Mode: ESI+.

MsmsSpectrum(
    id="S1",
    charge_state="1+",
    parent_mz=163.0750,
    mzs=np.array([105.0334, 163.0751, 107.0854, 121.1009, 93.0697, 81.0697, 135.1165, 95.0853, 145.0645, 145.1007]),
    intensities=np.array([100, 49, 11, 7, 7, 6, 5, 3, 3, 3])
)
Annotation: The ion is C10H11O2+. Confidence 1.00. Observed at 13.5 min.
Peak assignments: 81.0697: C6H9+ loss of C4H2O2; 93.0697: C7H9+ loss of C3H2O2; 105.0334: C7H5O+ loss of C3H6O; 107.0854: C8H11+ loss of C2O2; 163.0751: precursor

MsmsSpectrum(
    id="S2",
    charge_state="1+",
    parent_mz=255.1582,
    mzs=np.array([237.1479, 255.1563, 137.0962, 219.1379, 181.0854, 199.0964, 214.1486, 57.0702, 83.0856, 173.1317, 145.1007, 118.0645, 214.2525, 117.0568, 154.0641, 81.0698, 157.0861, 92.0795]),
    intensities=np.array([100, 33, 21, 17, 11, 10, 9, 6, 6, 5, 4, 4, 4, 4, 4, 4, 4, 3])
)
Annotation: Likely formula C14H22O4 ([M+H]+, ion C14H23O4+). Confidence 0.93. Observed at 13.5 min.
Chance of each structure for C14H22O4 [M+H]+: CC(C)CCC(=O)C1=C(O)C(CC(C)C)OC1=O (0.10); CC(C)CCC1OC(=O)C(C(=O)CC(C)C)=C1O (0.10); not listed (0.80)
Peak assignments: 57.0702: C4H9+; 83.0856: C6H11+; 137.0962: C9H13O+; 145.1007: C11H13+; 173.1317: C13H17+ loss of CH6O4; 181.0854: C10H13O3+ loss of C4H10O; 199.0964: C10H15O4+ loss of C4H8; 219.1379: C14H19O2+ loss of 2 H2O; 237.1479: C14H21O3+ loss of H2O; 255.1563: precursor

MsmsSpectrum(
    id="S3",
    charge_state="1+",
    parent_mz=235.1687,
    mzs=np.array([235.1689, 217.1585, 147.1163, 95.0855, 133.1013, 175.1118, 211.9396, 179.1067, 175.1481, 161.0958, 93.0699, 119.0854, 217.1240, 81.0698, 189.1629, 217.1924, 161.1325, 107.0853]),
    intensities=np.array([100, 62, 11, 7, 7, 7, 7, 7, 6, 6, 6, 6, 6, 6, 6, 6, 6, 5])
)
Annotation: Likely formula C15H22O2 ([M+H]+, ion C15H23O2+). Confidence 0.85. Observed at 13.6 min.
Chance of each structure for C15H22O2 [M+H]+: Valerenic acid, CC(=CC1CCC(C)C2CCC(C)=C12)C(=O)O (0.46); CC1CCC(C(C)C)CC2C(C(=O)O)=CC=C12 (0.06); 3,7,11-trimethyldodeca-2,4,6,10-tetraenoic acid, CC(C)=CCCC(C)=CC=CC(C)=CC(=O)O (0.03); not listed (0.45)
Peak assignments: 81.0698: C6H9+; 93.0699: C7H9+; 95.0855: C7H11+; 107.0853: C8H11+; 119.0854: C9H11+; 133.1013: C10H13+; 147.1163: C11H15+ loss of C4H8O2; 161.0958: C11H13O+ loss of C4H10O; 161.1325: C12H17+ loss of C3H6O2; 175.1118: C12H15O+ loss of C3H8O; 175.1481: C13H19+ loss of C2H4O2; 179.1067: C11H15O2+ loss of C4H8; 189.1629: C14H21+ loss of CH2O2; 217.1585: C15H21O+ loss of H2O; 235.1689: precursor

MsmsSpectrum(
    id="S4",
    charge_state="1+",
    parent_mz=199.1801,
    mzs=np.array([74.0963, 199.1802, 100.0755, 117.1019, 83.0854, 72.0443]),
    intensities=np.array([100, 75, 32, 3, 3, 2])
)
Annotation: Likely formula C11H22N2O ([M+H]+, ion C11H23N2O+). Class: Organic carbonic acids and derivatives. Confidence 0.96. Observed at 13.6 min.
Chance of each structure for C11H22N2O [M+H]+: 3-cyclohexyl-1,1-diethylurea, CCN(CC)C(=O)NC1CCCCC1 (0.20); not listed (0.80)
Peak assignments: 74.0963: C4H12N+; 100.0755: C5H10NO+ loss of C6H13N; 199.1802: precursor

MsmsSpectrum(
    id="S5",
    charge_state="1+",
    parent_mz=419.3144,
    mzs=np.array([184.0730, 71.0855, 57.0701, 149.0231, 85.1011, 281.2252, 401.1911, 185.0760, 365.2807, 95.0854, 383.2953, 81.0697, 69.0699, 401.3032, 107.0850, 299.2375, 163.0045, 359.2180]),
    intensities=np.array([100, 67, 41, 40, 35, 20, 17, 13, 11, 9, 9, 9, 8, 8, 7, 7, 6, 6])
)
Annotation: Precursor ion composition C26H43O4+; no structure assigned. Observed at 13.6 min.
Peak assignments: 57.0701: C4H9+; 69.0699: C5H9+; 71.0855: C5H11+; 81.0697: C6H9+; 85.1011: C6H13+; 95.0854: C7H11+; 107.0850: C8H11+; 149.0231: C8H5O3+; 184.0730: C9H12O4+•; 401.3032: C26H41O3+ loss of H2O

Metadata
Organism or sample type: Homo sapiens
Method: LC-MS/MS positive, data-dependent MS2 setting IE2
Extract: lyophilized
Treatment: omnivore diet
Material: stool
Study: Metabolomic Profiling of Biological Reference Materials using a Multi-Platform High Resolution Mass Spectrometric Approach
